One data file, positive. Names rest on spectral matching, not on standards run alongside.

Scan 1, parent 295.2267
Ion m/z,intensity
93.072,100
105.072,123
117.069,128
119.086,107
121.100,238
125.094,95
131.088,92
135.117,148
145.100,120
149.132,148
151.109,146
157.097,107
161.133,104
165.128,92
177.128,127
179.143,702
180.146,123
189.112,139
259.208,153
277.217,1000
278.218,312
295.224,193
Ion C18H31O3+, likely [M+H]+ of C18H30O3; structure open. (p = 0.91). Retention time: 5.8 min.
Assigned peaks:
- 295.224 precursor
- 277.217 C18H29O2+ (H2O lost)
- 179.143 C12H19O+
- 177.128 C12H17O+
- 165.128 C11H17O+
- 161.133 C12H17+
- 149.132 C11H17+
- 145.100 C11H13+
- 135.117 C10H15+
- 119.086 C9H11+
- 117.069 C9H9+

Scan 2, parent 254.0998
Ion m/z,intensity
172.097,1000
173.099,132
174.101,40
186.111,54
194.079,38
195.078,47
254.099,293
Ion C10H17NNaO5+, likely [M+Na]+ of C10H17NO5; structure open. Class: Carboxylic acids and derivatives. (p = 0.91). Retention time: 10.6 min.
Assigned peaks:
- 254.099 precursor
- 186.111 C9H16NO3+ (CHNaO2 lost)
- 172.097 C8H14NO3+ (C2H3NaO2 lost)
Chance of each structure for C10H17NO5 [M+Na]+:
- 2-[acetyl(2-acetyloxyethyl)amino]ethyl acetate, CC(=O)OCCN(CCOC(C)=O)C(C)=O 0.42
- (2-acetamido-3-acetyloxybutyl) acetate, CC(=O)NC(COC(C)=O)C(C)OC(C)=O 0.04
- CC(=O)OCC(COC(C)=O)N(C)C(C)=O (in silico) 0.03
- not listed 0.51

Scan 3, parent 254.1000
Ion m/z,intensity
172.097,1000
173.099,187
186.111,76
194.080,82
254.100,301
Ion C10H17NNaO5+, likely [M+Na]+ of C10H17NO5; structure open. Class: Carboxylic acids and derivatives. (p = 0.91). Retention time: 11.7 min.
Assigned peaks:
- 254.100 precursor
- 194.080 C10H12NO3+ (H5NaO2 lost)
- 172.097 C8H14NO3+ (C2H3NaO2 lost)
Chance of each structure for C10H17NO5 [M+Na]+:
- 2-[acetyl(2-acetyloxyethyl)amino]ethyl acetate, CC(=O)OCCN(CCOC(C)=O)C(C)=O 0.42
- (2-acetamido-3-acetyloxybutyl) acetate, CC(=O)NC(COC(C)=O)C(C)OC(C)=O 0.04
- CC(=O)OCC(COC(C)=O)N(C)C(C)=O (in silico) 0.03
- not listed 0.51

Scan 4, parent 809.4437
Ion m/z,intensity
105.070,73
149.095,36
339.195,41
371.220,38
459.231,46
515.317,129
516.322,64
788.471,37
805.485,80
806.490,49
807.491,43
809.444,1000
No annotation. Retention time: 5.9 min.

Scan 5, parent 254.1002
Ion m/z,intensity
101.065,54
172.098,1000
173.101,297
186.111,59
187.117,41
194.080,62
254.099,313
Ion C10H17NNaO5+, likely [M+Na]+ of C10H17NO5; structure open. Class: Carboxylic acids and derivatives. (p = 0.91). Retention time: 11.1 min.
Assigned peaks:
- 254.099 precursor
- 172.098 C8H14NO3+ (C2H3NaO2 lost)
Chance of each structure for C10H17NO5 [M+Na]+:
- 2-[acetyl(2-acetyloxyethyl)amino]ethyl acetate, CC(=O)OCCN(CCOC(C)=O)C(C)=O 0.42
- (2-acetamido-3-acetyloxybutyl) acetate, CC(=O)NC(COC(C)=O)C(C)OC(C)=O 0.04
- CC(=O)OCC(COC(C)=O)N(C)C(C)=O (in silico) 0.03
- not listed 0.51

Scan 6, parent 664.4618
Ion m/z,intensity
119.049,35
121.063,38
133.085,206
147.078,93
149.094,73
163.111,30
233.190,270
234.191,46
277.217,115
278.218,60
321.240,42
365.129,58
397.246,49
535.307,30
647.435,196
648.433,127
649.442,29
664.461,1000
Composition C34H66NO11+; not identified further. (p = 0.97). Retention time: 5.4 min.
Assigned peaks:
- 664.461 precursor
- 648.433 C33H62NO11+ (CH4 lost)
- 647.435 C34H63O11+ (NH3 lost)
- 397.246 C18H37O9+
- 277.217 C18H29O2+
- 233.190 C16H25O+
- 163.111 C11H15O+
- 119.049 C8H7O+

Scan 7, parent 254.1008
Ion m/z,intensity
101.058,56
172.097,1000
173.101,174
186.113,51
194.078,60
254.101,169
Ion C10H17NNaO5+, likely [M+Na]+ of C10H17NO5; structure open. Class: Carboxylic acids and derivatives. (p = 0.91). Retention time: 11.6 min.
Assigned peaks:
- 254.101 precursor
- 194.078 C8H13NNaO3+ (C2H4O2 lost)
- 186.113 C9H16NO3+ (CHNaO2 lost)
- 172.097 C8H14NO3+ (C2H3NaO2 lost)
Chance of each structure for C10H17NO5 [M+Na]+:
- 2-[acetyl(2-acetyloxyethyl)amino]ethyl acetate, CC(=O)OCCN(CCOC(C)=O)C(C)=O 0.42
- (2-acetamido-3-acetyloxybutyl) acetate, CC(=O)NC(COC(C)=O)C(C)OC(C)=O 0.04
- CC(=O)OCC(COC(C)=O)N(C)C(C)=O (in silico) 0.03
- not listed 0.51

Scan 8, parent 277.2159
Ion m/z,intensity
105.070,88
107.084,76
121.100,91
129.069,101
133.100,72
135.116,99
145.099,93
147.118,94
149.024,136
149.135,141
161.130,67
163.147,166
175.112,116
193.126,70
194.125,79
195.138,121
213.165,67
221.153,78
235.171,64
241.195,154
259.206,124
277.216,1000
Composition C18H29O2+; not identified further. (p = 1.00). Retention time: 6.9 min.
Assigned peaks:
- 277.216 precursor
- 259.206 C18H27O+ (H2O lost)
- 241.195 C18H25+ (2 H2O lost)
- 221.153 C14H21O2+ (C4H8 lost)
- 213.165 C16H21+ (C2H8O2 lost)
- 195.138 C12H19O2+ (C6H10 lost)
- 175.112 C12H15O+
- 163.147 C12H19+
- 147.118 C11H15+
- 135.116 C10H15+
- 133.100 C10H13+
- 129.069 C10H9+
- 121.100 C9H13+
- 105.070 C8H9+

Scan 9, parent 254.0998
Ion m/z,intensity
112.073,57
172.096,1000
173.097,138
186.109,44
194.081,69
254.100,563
Ion C10H17NNaO5+, likely [M+Na]+ of C10H17NO5; structure open. Class: Carboxylic acids and derivatives. (p = 0.91). Retention time: 12.2 min.
Assigned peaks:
- 254.100 precursor
- 194.081 C10H12NO3+ (H5NaO2 lost)
- 172.096 C8H14NO3+ (C2H3NaO2 lost)
- 112.073 C4H11NNaO+
Chance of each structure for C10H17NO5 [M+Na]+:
- 2-[acetyl(2-acetyloxyethyl)amino]ethyl acetate, CC(=O)OCCN(CCOC(C)=O)C(C)=O 0.42
- (2-acetamido-3-acetyloxybutyl) acetate, CC(=O)NC(COC(C)=O)C(C)OC(C)=O 0.04
- CC(=O)OCC(COC(C)=O)N(C)C(C)=O (in silico) 0.03
- not listed 0.51

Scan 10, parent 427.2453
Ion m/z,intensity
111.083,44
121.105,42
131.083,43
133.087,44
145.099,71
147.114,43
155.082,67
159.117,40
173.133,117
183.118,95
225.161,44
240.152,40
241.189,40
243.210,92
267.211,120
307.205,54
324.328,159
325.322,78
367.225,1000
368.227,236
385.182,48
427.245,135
Ion C24H36NaO5+, likely [M+Na]+ of C24H36O5; structure open. (p = 0.93). Retention time: 6.5 min.
Assigned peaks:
- 427.245 precursor
- 367.225 C22H32NaO3+ (C2H4O2 lost)
- 307.205 C22H27O+
- 267.211 C20H27+
- 243.210 C18H27+
- 183.118 C14H15+
- 173.133 C13H17+
- 159.117 C12H15+

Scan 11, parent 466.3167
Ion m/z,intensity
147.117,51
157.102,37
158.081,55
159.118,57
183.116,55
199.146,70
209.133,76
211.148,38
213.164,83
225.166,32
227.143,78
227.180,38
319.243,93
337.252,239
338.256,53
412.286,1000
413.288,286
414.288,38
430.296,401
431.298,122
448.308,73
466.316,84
C26H43NO6, seen as [M+H]+. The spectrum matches glycocholic acid, CC(CCC(O)=NCC(=O)O)C1CCC2C3C(O)CC4CC(O)CCC4(C)C3CC(O)C12C (MSI level 2). No standard was run, so an isomer is possible. (Lipids and lipid-like molecules / Steroids and steroid derivatives). Retention time: 3.1 min.
Assigned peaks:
- 466.316 precursor
- 448.308 C26H42NO5+ (H2O lost)
- 430.296 C26H40NO4+ (2 H2O lost)
- 412.286 C26H38NO3+ (3 H2O lost)
- 337.252 C24H33O+
- 319.243 C24H31+
- 227.180 C17H23+
- 227.143 C16H19O+
- 213.164 C16H21+
- 211.148 C16H19+
- 209.133 C16H17+
- 183.116 C14H15+
- 159.118 C12H15+
- 158.081 C7H12NO3+ (piece *C(C)CCC(O)=NCC(=O)O)
- 157.102 C12H13+

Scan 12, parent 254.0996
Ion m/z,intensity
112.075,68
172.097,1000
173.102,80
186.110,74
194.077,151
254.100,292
Ion C10H17NNaO5+, likely [M+Na]+ of C10H17NO5; structure open. Class: Carboxylic acids and derivatives. (p = 0.91). Retention time: 9.2 min.
Assigned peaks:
- 254.100 precursor
- 172.097 C8H14NO3+ (C2H3NaO2 lost)
- 112.075 C6H10NO+
Chance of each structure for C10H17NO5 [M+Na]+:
- 2-[acetyl(2-acetyloxyethyl)amino]ethyl acetate, CC(=O)OCCN(CCOC(C)=O)C(C)=O 0.42
- (2-acetamido-3-acetyloxybutyl) acetate, CC(=O)NC(COC(C)=O)C(C)OC(C)=O 0.04
- CC(=O)OCC(COC(C)=O)N(C)C(C)=O (in silico) 0.03
- not listed 0.51

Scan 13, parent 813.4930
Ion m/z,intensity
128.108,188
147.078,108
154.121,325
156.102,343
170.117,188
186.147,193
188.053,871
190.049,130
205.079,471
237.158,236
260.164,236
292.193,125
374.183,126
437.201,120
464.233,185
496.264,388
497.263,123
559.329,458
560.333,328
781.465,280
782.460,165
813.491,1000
Ion C43H69N6O7S+, likely [M+H]+ of C43H68N6O7S; structure open. Class: Peptidomimetics. (p = 0.96). Retention time: 3.9 min.
Assigned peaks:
- 813.491 precursor
- 781.465 C42H65N6O6S+ (CH4O lost)
- 497.263 C28H37N2O6+
- 496.264 C28H38N3O3S+
- 464.233 C22H34N5O4S+
- 292.193 C14H30NO3S+
- 260.164 C16H22NO2+
- 205.079 C11H13N2S+
- 190.049 C10H8NO3+
- 188.053 C11H10NS+
- 170.117 C9H16NO2+
- 156.102 C8H14NO2+
- 147.078 C8H9N3+•
Chance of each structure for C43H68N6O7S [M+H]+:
- CCC(C)C(C(CC(=O)N1CCCC1C(OC)C(C)C(=O)NC(Cc1ccccc1)c1nccs1)OC)N(C)C(=O)C(NC(=O)C(C(C)C)N(C)C(C)=O)C(C)C 0.14
- not listed 0.86

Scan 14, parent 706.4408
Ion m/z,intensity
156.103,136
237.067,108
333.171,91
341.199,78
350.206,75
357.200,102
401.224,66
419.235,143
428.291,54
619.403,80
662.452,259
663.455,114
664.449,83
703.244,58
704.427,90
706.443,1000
Not annotated. Retention time: 4.9 min.

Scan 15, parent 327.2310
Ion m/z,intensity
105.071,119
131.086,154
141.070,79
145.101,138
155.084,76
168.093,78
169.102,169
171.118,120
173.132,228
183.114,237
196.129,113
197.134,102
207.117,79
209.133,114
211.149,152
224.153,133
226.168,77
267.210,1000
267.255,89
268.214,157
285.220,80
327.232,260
Composition C22H31O2+; not identified further. (p = 1.00). Retention time: 6.5 min.
Assigned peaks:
- 327.232 precursor
- 285.220 C20H29O+ (C2H2O lost)
- 267.210 C20H27+ (C2H4O2 lost)
- 211.149 C16H19+
- 209.133 C16H17+
- 173.132 C13H17+
- 169.102 C13H13+
- 155.084 C12H11+
- 145.101 C11H13+
- 141.070 C11H9+
- 131.086 C10H11+
- 105.071 C8H9+

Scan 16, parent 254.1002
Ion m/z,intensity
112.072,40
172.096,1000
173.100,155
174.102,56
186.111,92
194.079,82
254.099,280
Ion C10H17NNaO5+, likely [M+Na]+ of C10H17NO5; structure open. Class: Carboxylic acids and derivatives. (p = 0.91). Retention time: 11.1 min.
Assigned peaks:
- 254.099 precursor
- 194.079 C8H13NNaO3+ (C2H4O2 lost)
- 172.096 C8H14NO3+ (C2H3NaO2 lost)
Chance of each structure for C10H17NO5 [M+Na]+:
- 2-[acetyl(2-acetyloxyethyl)amino]ethyl acetate, CC(=O)OCCN(CCOC(C)=O)C(C)=O 0.42
- (2-acetamido-3-acetyloxybutyl) acetate, CC(=O)NC(COC(C)=O)C(C)OC(C)=O 0.04
- CC(=O)OCC(COC(C)=O)N(C)C(C)=O (in silico) 0.03
- not listed 0.51

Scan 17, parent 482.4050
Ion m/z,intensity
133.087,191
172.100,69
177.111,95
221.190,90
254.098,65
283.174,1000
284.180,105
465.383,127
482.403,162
Ion C25H56NO7+, likely [M+NH4]+ of C25H52O7; structure open. Class: Organooxygen compounds. (p = 0.96). Retention time: 7.1 min.
Assigned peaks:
- 482.403 precursor
- 283.174 C12H27O7+
- 221.190 C15H25O+
Chance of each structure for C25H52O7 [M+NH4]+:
- CCCCCCCCCCCCCOCCOCCOCCOCCOCCOCCO 0.30
- CCCCCCCCCCCC(C)OCCOCCOCCOCCOCCOCCO (in silico) 0.06
- CCCCCCC(CCCCC)COCCOCCOCCOCCOCCOCCO 0.03
- not listed 0.61

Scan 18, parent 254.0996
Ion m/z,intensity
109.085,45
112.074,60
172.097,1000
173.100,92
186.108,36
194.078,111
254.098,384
Ion C10H17NNaO5+, likely [M+Na]+ of C10H17NO5; structure open. Class: Carboxylic acids and derivatives. (p = 0.91). Retention time: 10.6 min.
Assigned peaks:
- 254.098 precursor
- 194.078 C8H13NNaO3+ (C2H4O2 lost)
- 172.097 C8H14NO3+ (C2H3NaO2 lost)
Chance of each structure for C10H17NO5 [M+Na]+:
- 2-[acetyl(2-acetyloxyethyl)amino]ethyl acetate, CC(=O)OCCN(CCOC(C)=O)C(C)=O 0.42
- (2-acetamido-3-acetyloxybutyl) acetate, CC(=O)NC(COC(C)=O)C(C)OC(C)=O 0.04
- CC(=O)OCC(COC(C)=O)N(C)C(C)=O (in silico) 0.03
- not listed 0.51

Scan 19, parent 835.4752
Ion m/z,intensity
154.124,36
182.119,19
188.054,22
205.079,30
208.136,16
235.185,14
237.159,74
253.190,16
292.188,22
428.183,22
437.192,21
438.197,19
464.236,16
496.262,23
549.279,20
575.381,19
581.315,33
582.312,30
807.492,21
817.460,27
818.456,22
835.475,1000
Ion C43H68N6NaO7S+, likely [M+Na]+ of C43H68N6O7S; structure open. Class: Peptidomimetics. This ion alone may not settle the call. (p = 0.91). Retention time: 3.9 min.
Assigned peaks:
- 835.475 precursor
- 817.460 C43H66N6NaO6S+ (H2O lost)
- 253.190 C14H25N2O2+
- 237.159 C13H21N2O2+
- 235.185 C11H27N2OS+
- 208.136 C9H22NO2S+

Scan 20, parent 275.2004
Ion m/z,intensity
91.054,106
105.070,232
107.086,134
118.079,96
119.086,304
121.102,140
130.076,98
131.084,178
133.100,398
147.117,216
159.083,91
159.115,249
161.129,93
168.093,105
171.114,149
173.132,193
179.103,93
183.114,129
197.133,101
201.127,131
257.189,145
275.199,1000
Composition C18H27O2+; not identified further. (p = 1.00). Retention time: 4.3 min.
Assigned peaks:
- 275.199 precursor
- 257.189 C18H25O+ (H2O lost)
- 201.127 C14H17O+ (C4H10O lost)
- 197.133 C15H17+ (C3H10O2 lost)
- 173.132 C13H17+
- 147.117 C11H15+
- 133.100 C10H13+
- 121.102 C9H13+
- 119.086 C9H11+
- 107.086 C8H11+
- 105.070 C8H9+
- 91.054 C7H7+

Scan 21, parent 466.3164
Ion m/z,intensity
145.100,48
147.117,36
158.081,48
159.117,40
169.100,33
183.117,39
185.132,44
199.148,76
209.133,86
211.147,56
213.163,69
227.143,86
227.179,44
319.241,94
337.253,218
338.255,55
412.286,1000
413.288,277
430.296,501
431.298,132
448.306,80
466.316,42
Level 2: glycocholic acid | C26H43NO6 | [M+H]+ | CC(CCC(O)=NCC(=O)O)C1CCC2C3C(O)CC4CC(O)CCC4(C)C3CC(O)C12C. Retention time: 3.0 min.
Assigned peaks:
- 466.316 precursor
- 448.306 C26H42NO5+ (H2O lost)
- 430.296 C26H40NO4+ (2 H2O lost)
- 412.286 C26H38NO3+ (3 H2O lost)
- 337.253 C24H33O+
- 319.241 C24H31+
- 227.179 C17H23+
- 227.143 C16H19O+
- 213.163 C16H21+
- 211.147 C16H19+
- 209.133 C16H17+
- 199.148 C15H19+
- 185.132 C14H17+
- 183.117 C14H15+
- 169.100 C13H13+
- 159.117 C12H15+
- 158.081 C7H12NO3+ (piece *C(C)CCC(O)=NCC(=O)O)

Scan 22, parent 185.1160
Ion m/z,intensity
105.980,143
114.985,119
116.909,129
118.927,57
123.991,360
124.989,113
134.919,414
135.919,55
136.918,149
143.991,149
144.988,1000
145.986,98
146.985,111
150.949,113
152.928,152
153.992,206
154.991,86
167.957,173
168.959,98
No confident match or formula. Retention time: 1.4 min.

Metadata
Sample origin: Cyanobacteria
Instrument: maXis
Study: Cyanobacteria Plate 32 33 34
Repository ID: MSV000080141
